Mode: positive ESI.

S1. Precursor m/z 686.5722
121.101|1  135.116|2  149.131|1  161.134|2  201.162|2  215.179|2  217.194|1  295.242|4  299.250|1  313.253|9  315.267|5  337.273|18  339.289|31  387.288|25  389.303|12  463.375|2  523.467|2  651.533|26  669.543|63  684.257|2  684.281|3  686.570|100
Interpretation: C43H76NO5+; most likely C43H72O5 as [M+NH4]+. No structure assigned. Estimated probability 0.98. Retention time: 7.6 min.

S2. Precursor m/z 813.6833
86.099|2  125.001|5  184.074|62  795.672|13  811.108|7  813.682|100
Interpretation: sphingomyelin; SM 42:2;O2; C47H93N2O6P; [M+H]+. Only the total of carbons and double bonds is known. Retention time: 7.6 min.

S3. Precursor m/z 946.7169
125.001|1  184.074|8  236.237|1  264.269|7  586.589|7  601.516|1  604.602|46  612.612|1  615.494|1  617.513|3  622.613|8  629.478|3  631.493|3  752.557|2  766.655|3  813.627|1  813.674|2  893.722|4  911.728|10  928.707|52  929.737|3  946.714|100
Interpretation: C52H100NO13+; most likely C52H99NO13 as [M+H]+. No structure assigned. Class: Sphingolipids. Estimated probability 0.96. Retention time: 7.6 min.

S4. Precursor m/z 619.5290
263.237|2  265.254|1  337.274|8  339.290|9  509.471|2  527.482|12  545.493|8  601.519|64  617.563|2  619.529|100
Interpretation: Composition C39H71O5+; not identified further. Class: Glycerolipids. Estimated probability 1.00. Retention time: 7.6 min.

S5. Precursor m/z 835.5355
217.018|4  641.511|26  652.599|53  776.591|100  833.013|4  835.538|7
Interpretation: Not annotated. Retention time: 7.7 min.

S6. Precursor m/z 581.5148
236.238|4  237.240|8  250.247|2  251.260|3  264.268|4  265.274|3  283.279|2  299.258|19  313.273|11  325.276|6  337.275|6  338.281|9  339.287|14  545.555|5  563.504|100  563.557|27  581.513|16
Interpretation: C36H69O5+; most likely C36H68O5 as [M+H]+. No structure assigned. Estimated probability 0.95. Retention time: 7.7 min.

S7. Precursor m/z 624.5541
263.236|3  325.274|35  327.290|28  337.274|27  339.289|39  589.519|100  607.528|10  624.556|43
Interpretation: Level 3: DG 35:2 | C38H70O5 | [M+NH4]+. Retention time: 7.7 min.

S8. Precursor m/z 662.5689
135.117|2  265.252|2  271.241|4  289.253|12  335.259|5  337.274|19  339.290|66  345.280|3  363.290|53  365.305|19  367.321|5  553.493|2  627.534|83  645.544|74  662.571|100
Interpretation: diacylglycerol; DG 38:4; C41H72O5; [M+NH4]+. Retention time: 7.7 min.

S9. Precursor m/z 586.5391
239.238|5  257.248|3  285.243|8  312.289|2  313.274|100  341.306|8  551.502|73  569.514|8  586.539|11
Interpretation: DG 16:0_16:0, C35H68O5, [M+NH4]+; diacylglycerol by its class-specific fragments. Retention time: 7.8 min.

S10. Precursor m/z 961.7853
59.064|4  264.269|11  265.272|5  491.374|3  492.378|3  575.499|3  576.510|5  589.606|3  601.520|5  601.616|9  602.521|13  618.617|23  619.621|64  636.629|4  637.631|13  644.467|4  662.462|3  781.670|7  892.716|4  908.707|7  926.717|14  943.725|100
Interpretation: No annotation. Retention time: 7.8 min.

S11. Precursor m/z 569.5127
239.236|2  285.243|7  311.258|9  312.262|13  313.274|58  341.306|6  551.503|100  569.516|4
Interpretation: Ion formula probably C35H69O5+. Retention time: 7.8 min.

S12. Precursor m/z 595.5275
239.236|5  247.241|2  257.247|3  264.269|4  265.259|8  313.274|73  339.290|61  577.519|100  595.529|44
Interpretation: Ion formula probably C37H71O5+. Retention time: 7.9 min.

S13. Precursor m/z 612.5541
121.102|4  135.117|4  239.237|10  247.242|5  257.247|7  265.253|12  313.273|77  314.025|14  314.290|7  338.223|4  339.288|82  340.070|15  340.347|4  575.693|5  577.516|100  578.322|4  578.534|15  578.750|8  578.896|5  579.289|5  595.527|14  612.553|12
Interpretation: Head-group and chain ions give diacylglycerol: DG 16:0_18:1, C37H70O5, [M+NH4]+. Retention time: 7.9 min.

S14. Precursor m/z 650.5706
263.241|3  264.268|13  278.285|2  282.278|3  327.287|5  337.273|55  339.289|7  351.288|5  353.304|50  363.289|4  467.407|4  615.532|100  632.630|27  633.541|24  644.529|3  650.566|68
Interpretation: diacylglycerol; DG 18:2_19:1; C40H72O5; [M+NH4]+. Retention time: 7.9 min.

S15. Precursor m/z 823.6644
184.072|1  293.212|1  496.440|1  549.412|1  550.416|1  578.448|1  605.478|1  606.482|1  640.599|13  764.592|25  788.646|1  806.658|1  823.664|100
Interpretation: Lipid SM 41:1;O2 (C46H93N2O6P, [M+Na]+); chains and positions are not fixed. Estimated probability 0.91. Retention time: 7.9 min.

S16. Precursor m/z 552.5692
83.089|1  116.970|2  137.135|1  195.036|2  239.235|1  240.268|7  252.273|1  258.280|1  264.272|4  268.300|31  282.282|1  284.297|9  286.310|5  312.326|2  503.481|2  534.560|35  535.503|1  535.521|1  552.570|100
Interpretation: C36H74NO2+; most likely C36H73NO2 as [M+H]+. No structure assigned. Estimated probability 0.96. Retention time: 7.9 min.
Ranked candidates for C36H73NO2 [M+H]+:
  0.30 N-[(2S,3R)-3-hydroxyoctadecan-2-yl]octadecanamide, CCCCCCCCCCCCCCCCCC(=O)NC(C)C(O)CCCCCCCCCCCCCCC
  0.04 N-(12-hydroxyoctadecyl)octadecanamide, CCCCCCCCCCCCCCCCCC(=O)NCCCCCCCCCCCC(O)CCCCCC
  0.66 not listed

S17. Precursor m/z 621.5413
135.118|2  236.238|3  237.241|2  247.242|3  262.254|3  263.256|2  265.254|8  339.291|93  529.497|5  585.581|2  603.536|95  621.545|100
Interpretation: Composition C39H73O5+; not identified further. Estimated probability 1.00. Retention time: 8.0 min.

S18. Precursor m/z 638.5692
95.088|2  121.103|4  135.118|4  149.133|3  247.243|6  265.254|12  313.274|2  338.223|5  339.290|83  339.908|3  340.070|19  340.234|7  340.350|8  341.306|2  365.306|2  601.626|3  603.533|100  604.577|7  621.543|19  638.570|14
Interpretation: Head-group and chain ions give diacylglycerol: DG 18:1_18:1, C39H72O5, [M+NH4]+. Retention time: 8.0 min.

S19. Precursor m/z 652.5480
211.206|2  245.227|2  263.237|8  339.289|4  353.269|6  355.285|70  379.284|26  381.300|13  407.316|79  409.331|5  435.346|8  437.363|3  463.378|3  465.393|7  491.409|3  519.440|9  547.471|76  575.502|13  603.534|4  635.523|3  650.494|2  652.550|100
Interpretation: Level 3: TG 36:2 | C39H70O6 | [M+NH4]+. Retention time: 8.0 min.

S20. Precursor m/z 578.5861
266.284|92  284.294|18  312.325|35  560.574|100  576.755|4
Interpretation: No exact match. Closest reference: Cer 38:0;O2 ([M+H]+ 596.5976), shifted by -18.0106 (-H2O). Ion formula C38H76NO2+. Likely change: water lost: an anhydro form, or an in-source dehydration ion of the same compound. Treat the relationship as a lead only. Retention time: 8.0 min.

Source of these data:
Organism or sample type: Homo sapiens
Material: white subcutaneous adipose tissue
Method: QTOF positive mode
Project: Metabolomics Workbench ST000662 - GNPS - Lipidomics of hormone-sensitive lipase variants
